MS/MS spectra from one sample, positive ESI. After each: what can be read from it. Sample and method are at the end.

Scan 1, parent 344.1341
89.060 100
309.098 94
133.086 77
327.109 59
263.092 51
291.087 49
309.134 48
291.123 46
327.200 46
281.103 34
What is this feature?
Composition C15H22NO8+; not identified further. Confidence 1.00. RT 2.7 min.
Peak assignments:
- m/z 89.060 C4H9O2+
- m/z 133.086 C6H13O3+
- m/z 263.092 C14H15O5+
- m/z 281.103 C14H17O6+
- m/z 291.087 C15H15O6+
- m/z 309.098 C15H17O7+
- m/z 327.109 C15H19O8+

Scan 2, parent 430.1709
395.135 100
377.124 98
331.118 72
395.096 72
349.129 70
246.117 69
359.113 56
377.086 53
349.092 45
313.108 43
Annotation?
Ion C19H28NO10+, likely [M+NH4]+ of C19H24O10; structure open. Confidence 0.97. RT 2.8 min.
Peak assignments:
- m/z 313.108 C18H17O5+
- m/z 331.118 C18H19O6+
- m/z 349.092 C17H17O8+
- m/z 349.129 C18H21O7+
- m/z 359.113 C19H19O7+
- m/z 377.124 C19H21O8+
- m/z 395.135 C19H23O9+

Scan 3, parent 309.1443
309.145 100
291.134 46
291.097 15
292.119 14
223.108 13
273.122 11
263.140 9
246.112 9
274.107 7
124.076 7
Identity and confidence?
Composition C15H21N2O5+; not identified further. Confidence 0.99. RT 2.8 min.
Peak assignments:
- m/z 124.076 C7H10NO+
- m/z 223.108 C11H15N2O3+
- m/z 274.107 C15H16NO4+
- m/z 291.134 C15H19N2O4+
- m/z 292.119 C15H18NO5+
- m/z 309.145 C15H21N2O5+ (precursor)

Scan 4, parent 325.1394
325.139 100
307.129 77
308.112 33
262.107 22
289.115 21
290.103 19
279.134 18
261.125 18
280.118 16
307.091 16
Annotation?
Composition C15H21N2O6+; not identified further. Confidence 0.99. RT 2.8 min.
Peak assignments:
- m/z 262.107 C14H16NO4+
- m/z 279.134 C14H19N2O4+
- m/z 280.118 C14H18NO5+
- m/z 290.103 C15H16NO5+
- m/z 307.129 C15H19N2O5+
- m/z 308.112 C15H18NO6+
- m/z 325.139 C15H21N2O6+ (precursor)

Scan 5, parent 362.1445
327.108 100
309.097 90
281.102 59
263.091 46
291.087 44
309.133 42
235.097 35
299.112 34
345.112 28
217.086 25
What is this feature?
Ion C15H24NO9+, likely [M+NH4]+ of C15H20O9; structure open. Confidence 0.97. RT 2.8 min.
Peak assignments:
- m/z 217.086 C13H13O3+
- m/z 235.097 C13H15O4+
- m/z 263.091 C14H15O5+
- m/z 281.102 C14H17O6+
- m/z 291.087 C15H15O6+
- m/z 299.112 C14H19O7+
- m/z 309.097 C15H17O7+
- m/z 327.108 C15H19O8+

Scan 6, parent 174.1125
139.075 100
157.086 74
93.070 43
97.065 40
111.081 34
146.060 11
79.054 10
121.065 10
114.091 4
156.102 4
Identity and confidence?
Ion C8H16NO3+, likely [M+NH4]+ of C8H12O3; structure open. Confidence 0.93. RT 2.8 min.
Peak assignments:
- m/z 79.054 C6H7+
- m/z 93.070 C7H9+
- m/z 97.065 C6H9O+
- m/z 111.081 C7H11O+
- m/z 121.065 C8H9O+
- m/z 139.075 C8H11O2+
- m/z 157.086 C8H13O3+

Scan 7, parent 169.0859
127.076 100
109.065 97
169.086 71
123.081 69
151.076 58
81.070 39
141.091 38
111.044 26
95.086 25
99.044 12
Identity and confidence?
Composition C9H13O3+; not identified further. Confidence 1.00. RT 2.8 min.
Peak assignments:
- m/z 81.070 C6H9+
- m/z 95.086 C7H11+
- m/z 99.044 C5H7O2+
- m/z 109.065 C7H9O+
- m/z 111.044 C6H7O2+
- m/z 123.081 C8H11O+
- m/z 127.076 C7H11O2+
- m/z 141.091 C8H13O2+
- m/z 151.076 C9H11O2+
- m/z 169.086 C9H13O3+ (precursor)
Possible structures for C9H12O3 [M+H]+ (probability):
- 3-methyl-2-(3-oxobutyl)-2H-furan-5-one, CC(=O)CCC1OC(=O)C=C1C: 0.18
- Epoxyoxophorone, CC1(C)CC(=O)C2OC2(C)C1=O: 0.04
- 2-(3-oxobutyl)cyclopentane-1,3-dione, CC(=O)CCC1C(=O)CCC1=O: 0.03
- CC(=O)CCC1=C(C)COC1=O (in silico): 0.03
- not listed: 0.72

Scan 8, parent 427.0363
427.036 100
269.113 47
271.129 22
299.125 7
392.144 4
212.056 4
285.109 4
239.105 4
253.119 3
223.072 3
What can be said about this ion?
Unknown. RT 2.8 min.

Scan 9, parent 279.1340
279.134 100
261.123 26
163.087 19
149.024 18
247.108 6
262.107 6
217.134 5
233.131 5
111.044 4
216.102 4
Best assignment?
Composition C14H19N2O4+; not identified further. Confidence 0.91. RT 2.8 min.
Peak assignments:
- m/z 111.044 C6H7O2+
- m/z 149.024 C8H5O3+
- m/z 163.087 C9H11N2O+
- m/z 216.102 C13H14NO2+
- m/z 217.134 C13H17N2O+
- m/z 247.108 C13H15N2O3+
- m/z 261.123 C14H17N2O3+
- m/z 262.107 C14H16NO4+
- m/z 279.134 C14H19N2O4+ (precursor)

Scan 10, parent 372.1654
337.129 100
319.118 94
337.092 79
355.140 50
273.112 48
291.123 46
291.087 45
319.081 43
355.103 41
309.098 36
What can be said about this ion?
Ion C17H26NO8+, likely [M+NH4]+ of C17H22O8; structure open. Confidence 0.97. RT 2.8 min.
Peak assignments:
- m/z 273.112 C16H17O4+
- m/z 291.087 C15H15O6+
- m/z 291.123 C16H19O5+
- m/z 309.098 C15H17O7+
- m/z 319.118 C17H19O6+
- m/z 337.129 C17H21O7+
- m/z 355.140 C17H23O8+

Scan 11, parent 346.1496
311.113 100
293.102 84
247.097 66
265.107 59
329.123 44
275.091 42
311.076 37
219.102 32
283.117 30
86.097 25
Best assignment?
Composition C15H24NO8+; not identified further. Confidence 1.00. RT 2.9 min.
Peak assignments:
- m/z 219.102 C13H15O3+
- m/z 247.097 C14H15O4+
- m/z 265.107 C14H17O5+
- m/z 275.091 C15H15O5+
- m/z 283.117 C14H19O6+
- m/z 293.102 C15H17O6+
- m/z 311.113 C15H19O7+
- m/z 329.123 C15H21O8+

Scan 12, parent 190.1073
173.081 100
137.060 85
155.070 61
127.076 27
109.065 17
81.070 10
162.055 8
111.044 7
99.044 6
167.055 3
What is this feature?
Composition C8H16NO4+; not identified further. Confidence 1.00. RT 2.9 min.
Peak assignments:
- m/z 81.070 C6H9+
- m/z 99.044 C5H7O2+
- m/z 109.065 C7H9O+
- m/z 111.044 C6H7O2+
- m/z 127.076 C7H11O2+
- m/z 137.060 C8H9O2+
- m/z 155.070 C8H11O3+
- m/z 173.081 C8H13O4+

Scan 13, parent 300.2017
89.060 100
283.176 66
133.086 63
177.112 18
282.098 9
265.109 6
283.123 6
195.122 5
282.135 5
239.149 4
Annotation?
C12H26O7, seen as [M+NH4]+; assigned to Hexaethylene glycol, OCCOCCOCCOCCOCCOCCO. Likely class: Organooxygen compounds. Confidence 0.94. RT 2.9 min.
Peak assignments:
- m/z 89.060 C4H9O2+ (piece *CCOCCO)
- m/z 133.086 C6H13O3+ (piece *CCOCCOCCO)
- m/z 195.122 C8H19O5+ (piece *OCCOCCOCCOCCO)
- m/z 283.176 C12H27O7+
Possible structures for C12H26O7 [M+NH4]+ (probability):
- Hexaethylene glycol, OCCOCCOCCOCCOCCOCCO: 0.94
- not listed: 0.06

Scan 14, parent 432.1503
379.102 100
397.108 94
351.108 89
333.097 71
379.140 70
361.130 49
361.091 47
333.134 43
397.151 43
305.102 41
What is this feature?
Ion C18H26NO11+, likely [M+NH4]+ of C18H22O11; structure open. Confidence 0.90. RT 2.9 min.
Peak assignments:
- m/z 305.102 C16H17O6+
- m/z 333.097 C17H17O7+
- m/z 351.108 C17H19O8+
- m/z 379.102 C18H19O9+

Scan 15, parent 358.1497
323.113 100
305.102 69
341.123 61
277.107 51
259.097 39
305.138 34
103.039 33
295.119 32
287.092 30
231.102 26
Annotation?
Composition C16H24NO8+; not identified further. Confidence 1.00. RT 2.9 min.
Peak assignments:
- m/z 103.039 C4H7O3+
- m/z 231.102 C14H15O3+
- m/z 259.097 C15H15O4+
- m/z 277.107 C15H17O5+
- m/z 287.092 C16H15O5+
- m/z 295.119 C15H19O6+
- m/z 305.102 C16H17O6+
- m/z 323.113 C16H19O7+
- m/z 341.123 C16H21O8+

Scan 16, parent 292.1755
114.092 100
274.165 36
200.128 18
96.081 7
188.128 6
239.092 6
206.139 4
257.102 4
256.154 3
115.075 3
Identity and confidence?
Ion C13H26NO6+, likely [M+H]+ of C13H25NO6; structure open. Confidence 1.00. RT 2.9 min.
Peak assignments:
- m/z 96.081 C6H10N+
- m/z 114.092 C6H12NO+
- m/z 188.128 C9H18NO3+
- m/z 200.128 C10H18NO3+
- m/z 206.139 C9H20NO4+
- m/z 274.165 C13H24NO5+

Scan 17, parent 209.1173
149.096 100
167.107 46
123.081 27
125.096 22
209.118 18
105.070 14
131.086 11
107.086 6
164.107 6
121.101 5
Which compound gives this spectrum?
Composition C12H17O3+; not identified further. Confidence 1.00. RT 2.9 min.
Peak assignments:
- m/z 105.070 C8H9+
- m/z 107.086 C8H11+
- m/z 121.101 C9H13+
- m/z 123.081 C8H11O+
- m/z 125.096 C8H13O+
- m/z 131.086 C10H11+
- m/z 149.096 C10H13O+
- m/z 167.107 C10H15O2+
- m/z 209.118 C12H17O3+ (precursor)

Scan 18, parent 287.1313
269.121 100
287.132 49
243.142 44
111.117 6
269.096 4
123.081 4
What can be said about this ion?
Best ion formula, uncertain: C14H23O4S+. Confidence 0.75. RT 3.0 min.
Peak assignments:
- m/z 111.117 C8H15+
- m/z 123.081 C8H11O+
- m/z 243.142 C13H23O2S+
- m/z 269.121 C14H21O3S+
- m/z 287.132 C14H23O4S+ (precursor)

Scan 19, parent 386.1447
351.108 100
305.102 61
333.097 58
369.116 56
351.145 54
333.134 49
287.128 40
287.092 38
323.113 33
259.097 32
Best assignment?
Composition C17H24NO9+; not identified further. Confidence 1.00. RT 3.0 min.
Peak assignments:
- m/z 259.097 C15H15O4+
- m/z 287.092 C16H15O5+
- m/z 305.102 C16H17O6+
- m/z 323.113 C16H19O7+
- m/z 333.097 C17H17O7+
- m/z 351.108 C17H19O8+

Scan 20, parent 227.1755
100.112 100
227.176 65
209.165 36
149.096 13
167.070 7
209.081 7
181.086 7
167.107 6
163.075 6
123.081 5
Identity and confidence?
Best ion formula, uncertain: C12H23N2O2+. Confidence 0.86. RT 3.0 min.
Peak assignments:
- m/z 100.112 C6H14N+
- m/z 123.081 C8H11O+
- m/z 149.096 C10H13O+
- m/z 167.107 C10H15O2+
- m/z 209.165 C12H21N2O+
- m/z 227.176 C12H23N2O2+ (precursor)

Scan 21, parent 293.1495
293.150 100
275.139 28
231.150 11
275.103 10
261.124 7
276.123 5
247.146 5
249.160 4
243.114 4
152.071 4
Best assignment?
Composition C15H21N2O4+; not identified further. Confidence 0.97. RT 3.0 min.
Peak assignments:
- m/z 152.071 C8H10NO2+
- m/z 231.150 C14H19N2O+
- m/z 243.114 C14H15N2O2+
- m/z 249.160 C14H21N2O2+
- m/z 261.124 C14H17N2O3+
- m/z 275.139 C15H19N2O3+
- m/z 276.123 C15H18NO4+
- m/z 293.150 C15H21N2O4+ (precursor)

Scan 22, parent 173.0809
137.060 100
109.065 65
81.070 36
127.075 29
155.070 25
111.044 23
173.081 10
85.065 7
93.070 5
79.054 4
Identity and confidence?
Composition C8H13O4+; not identified further. May be an in-source fragment. Confidence 1.00. RT 3.0 min.
Peak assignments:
- m/z 81.070 C6H9+
- m/z 85.065 C5H9O+
- m/z 93.070 C7H9+
- m/z 109.065 C7H9O+
- m/z 111.044 C6H7O2+
- m/z 127.075 C7H11O2+
- m/z 137.060 C8H9O2+
- m/z 155.070 C8H11O3+
- m/z 173.081 C8H13O4+ (precursor)

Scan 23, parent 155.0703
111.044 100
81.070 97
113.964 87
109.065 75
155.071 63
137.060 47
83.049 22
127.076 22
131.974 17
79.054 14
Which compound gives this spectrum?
Composition C8H11O3+; not identified further. Confidence 1.00. Possibly an in-source product of scan 22. RT 3.0 min.
Peak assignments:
- m/z 79.054 C6H7+
- m/z 81.070 C6H9+
- m/z 83.049 C5H7O+
- m/z 109.065 C7H9O+
- m/z 111.044 C6H7O2+
- m/z 127.076 C7H11O2+
- m/z 137.060 C8H9O2+
- m/z 155.071 C8H11O3+ (precursor)

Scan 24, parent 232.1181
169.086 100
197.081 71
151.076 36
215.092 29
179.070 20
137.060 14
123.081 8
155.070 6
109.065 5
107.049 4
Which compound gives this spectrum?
Composition C10H18NO5+; not identified further. Confidence 1.00. RT 3.1 min.
Peak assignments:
- m/z 109.065 C7H9O+
- m/z 123.081 C8H11O+
- m/z 137.060 C8H9O2+
- m/z 151.076 C9H11O2+
- m/z 155.070 C8H11O3+
- m/z 169.086 C9H13O3+
- m/z 179.070 C10H11O3+
- m/z 197.081 C10H13O4+
- m/z 215.092 C10H15O5+

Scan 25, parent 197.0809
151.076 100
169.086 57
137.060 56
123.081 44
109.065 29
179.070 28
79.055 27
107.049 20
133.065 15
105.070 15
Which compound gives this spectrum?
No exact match. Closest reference: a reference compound, CC(C(=O)O)=C1CCC2(C)CCC(=O)C(C)C2C1=O ([M+H]+ 265.1434), shifted by -68.0626 (-C5H8). That gives C10H12O4 ([M+H]+). Treat the relationship as a lead only. Co-elutes with scan 24, which gives this ion as a fragment: possibly formed in the source. RT 3.1 min.
Peak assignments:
- m/z 79.055 C6H7+
- m/z 105.070 C8H9+
- m/z 107.049 C7H7O+
- m/z 109.065 C7H9O+
- m/z 123.081 C8H11O+
- m/z 133.065 C9H9O+
- m/z 137.060 C8H9O2+
- m/z 151.076 C9H11O2+
- m/z 169.086 C9H13O3+
- m/z 179.070 C10H11O3+

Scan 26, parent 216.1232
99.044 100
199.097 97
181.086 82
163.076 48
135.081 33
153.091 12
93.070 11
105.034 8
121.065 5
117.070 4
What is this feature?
Ion C10H18NO4+, likely [M+NH4]+ of C10H14O4; structure open. Confidence 0.78. RT 3.1 min.
Peak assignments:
- m/z 93.070 C7H9+
- m/z 99.044 C5H7O2+
- m/z 105.034 C7H5O+
- m/z 121.065 C8H9O+
- m/z 135.081 C9H11O+
- m/z 153.091 C9H13O2+
- m/z 163.076 C10H11O2+
- m/z 181.086 C10H13O3+
- m/z 199.097 C10H15O4+

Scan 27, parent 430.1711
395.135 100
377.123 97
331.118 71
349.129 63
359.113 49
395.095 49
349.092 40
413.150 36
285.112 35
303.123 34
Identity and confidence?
Ion C19H28NO10+, likely [M+NH4]+ of C19H24O10; structure open. Confidence 0.98. RT 3.1 min.
Peak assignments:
- m/z 285.112 C17H17O4+
- m/z 303.123 C17H19O5+
- m/z 331.118 C18H19O6+
- m/z 349.092 C17H17O8+
- m/z 349.129 C18H21O7+
- m/z 359.113 C19H19O7+
- m/z 377.123 C19H21O8+
- m/z 395.135 C19H23O9+

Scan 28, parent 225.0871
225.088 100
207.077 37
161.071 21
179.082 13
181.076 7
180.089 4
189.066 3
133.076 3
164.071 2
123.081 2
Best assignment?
Ion C10H13N2O4+, likely [M+H]+ of C10H12N2O4; structure open. Confidence 0.93. RT 3.1 min.
Peak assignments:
- m/z 123.081 C8H11O+
- m/z 133.076 C8H9N2+
- m/z 161.071 C9H9N2O+
- m/z 164.071 C9H10NO2+
- m/z 179.082 C9H11N2O2+
- m/z 180.089 C9H12N2O2+•
- m/z 189.066 C10H9N2O2+
- m/z 207.077 C10H11N2O3+
- m/z 225.088 C10H13N2O4+ (precursor)

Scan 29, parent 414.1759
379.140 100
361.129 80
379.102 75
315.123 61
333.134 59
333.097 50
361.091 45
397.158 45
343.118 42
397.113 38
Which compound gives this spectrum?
Ion C19H28NO9+, likely [M+NH4]+ of C19H24O9; structure open. Confidence 0.99. RT 3.2 min.
Peak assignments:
- m/z 315.123 C18H19O5+
- m/z 333.097 C17H17O7+
- m/z 333.134 C18H21O6+
- m/z 343.118 C19H19O6+
- m/z 361.129 C19H21O7+
- m/z 379.140 C19H23O8+

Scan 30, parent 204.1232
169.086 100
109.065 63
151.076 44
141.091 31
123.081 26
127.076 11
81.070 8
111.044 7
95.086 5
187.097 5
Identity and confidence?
Composition C9H18NO4+; not identified further. Likely class: Lactones. Confidence 1.00. RT 3.2 min.
Peak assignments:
- m/z 81.070 C6H9+
- m/z 95.086 C7H11+
- m/z 109.065 C7H9O+
- m/z 111.044 C6H7O2+
- m/z 123.081 C8H11O+
- m/z 127.076 C7H11O2+
- m/z 141.091 C8H13O2+
- m/z 151.076 C9H11O2+
- m/z 169.086 C9H13O3+
- m/z 187.097 C9H15O4+

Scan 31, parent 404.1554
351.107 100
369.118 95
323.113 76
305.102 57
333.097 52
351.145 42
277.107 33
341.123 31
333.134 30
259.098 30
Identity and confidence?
Ion C17H26NO10+, likely [M+NH4]+ of C17H22O10; structure open. Confidence 0.97. RT 3.2 min.
Peak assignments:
- m/z 277.107 C15H17O5+
- m/z 305.102 C16H17O6+
- m/z 323.113 C16H19O7+
- m/z 333.097 C17H17O7+
- m/z 341.123 C16H21O8+
- m/z 351.107 C17H19O8+
- m/z 369.118 C17H21O9+

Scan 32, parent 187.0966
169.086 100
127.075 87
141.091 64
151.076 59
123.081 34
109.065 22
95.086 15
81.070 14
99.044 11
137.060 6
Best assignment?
Composition C9H15O4+; not identified further. Another ion of the same compound would help confirm this. Confidence 0.98. RT 3.2 min.
Peak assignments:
- m/z 81.070 C6H9+
- m/z 95.086 C7H11+
- m/z 99.044 C5H7O2+
- m/z 109.065 C7H9O+
- m/z 123.081 C8H11O+
- m/z 127.075 C7H11O2+
- m/z 137.060 C8H9O2+
- m/z 141.091 C8H13O2+
- m/z 151.076 C9H11O2+
- m/z 169.086 C9H13O3+

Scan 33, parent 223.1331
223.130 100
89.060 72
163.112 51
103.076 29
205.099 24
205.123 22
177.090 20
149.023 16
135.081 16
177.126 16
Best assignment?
Unassigned. RT 3.3 min.

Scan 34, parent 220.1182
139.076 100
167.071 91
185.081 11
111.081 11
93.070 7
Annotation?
Composition C9H18NO5+; not identified further. Confidence 1.00. RT 3.3 min.
Peak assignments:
- m/z 93.070 C7H9+
- m/z 111.081 C7H11O+
- m/z 139.076 C8H11O2+
- m/z 167.071 C9H11O3+
- m/z 185.081 C9H13O4+

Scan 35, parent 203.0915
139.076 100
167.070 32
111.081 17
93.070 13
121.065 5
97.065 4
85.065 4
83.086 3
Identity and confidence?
Ion C9H15O5+, likely [M+H]+ of C9H14O5; structure open. Confidence 0.89. RT 3.3 min.
Peak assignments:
- m/z 93.070 C7H9+
- m/z 97.065 C6H9O+
- m/z 111.081 C7H11O+
- m/z 121.065 C8H9O+
- m/z 139.076 C8H11O2+
- m/z 167.070 C9H11O3+

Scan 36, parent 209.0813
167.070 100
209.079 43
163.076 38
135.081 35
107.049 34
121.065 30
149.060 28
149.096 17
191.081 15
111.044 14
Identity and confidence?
Composition C11H13O4+; not identified further. Confidence 1.00. RT 3.3 min.
Peak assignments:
- m/z 107.049 C7H7O+
- m/z 111.044 C6H7O2+
- m/z 121.065 C8H9O+
- m/z 135.081 C9H11O+
- m/z 149.060 C9H9O2+
- m/z 163.076 C10H11O2+
- m/z 167.070 C9H11O3+
- m/z 209.079 C11H13O4+ (precursor)

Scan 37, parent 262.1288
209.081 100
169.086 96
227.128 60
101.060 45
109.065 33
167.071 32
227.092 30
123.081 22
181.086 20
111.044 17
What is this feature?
Ion C11H20NO6+, likely [M+NH4]+ of C11H16O6; structure open. Confidence 0.96. RT 3.3 min.
Peak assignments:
- m/z 101.060 C5H9O2+
- m/z 109.065 C7H9O+
- m/z 111.044 C6H7O2+
- m/z 123.081 C8H11O+
- m/z 167.071 C9H11O3+
- m/z 169.086 C9H13O3+
- m/z 181.086 C10H13O3+
- m/z 209.081 C11H13O4+
- m/z 227.092 C11H15O5+

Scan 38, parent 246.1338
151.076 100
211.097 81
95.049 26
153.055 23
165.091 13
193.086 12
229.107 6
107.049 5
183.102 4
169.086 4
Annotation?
Ion C11H20NO5+, likely [M+NH4]+ of C11H16O5; structure open. Confidence 0.99. RT 3.4 min.
Peak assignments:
- m/z 95.049 C6H7O+
- m/z 107.049 C7H7O+
- m/z 151.076 C9H11O2+
- m/z 153.055 C8H9O3+
- m/z 165.091 C10H13O2+
- m/z 169.086 C9H13O3+
- m/z 183.102 C10H15O3+
- m/z 193.086 C11H13O3+
- m/z 211.097 C11H15O4+
- m/z 229.107 C11H17O5+
Possible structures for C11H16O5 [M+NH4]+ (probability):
- 4,7,10-trioxoundecanoic acid, CC(=O)CCC(=O)CCC(=O)CCC(=O)O: 0.33
- not listed: 0.67

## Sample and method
Source given for the study: environmental samples
MS platform: Q Exactive
Sample: setting: pier surface seawater; material: surface seawater dissolved organic matter; extract: solid phase extraction (PPL)
Project: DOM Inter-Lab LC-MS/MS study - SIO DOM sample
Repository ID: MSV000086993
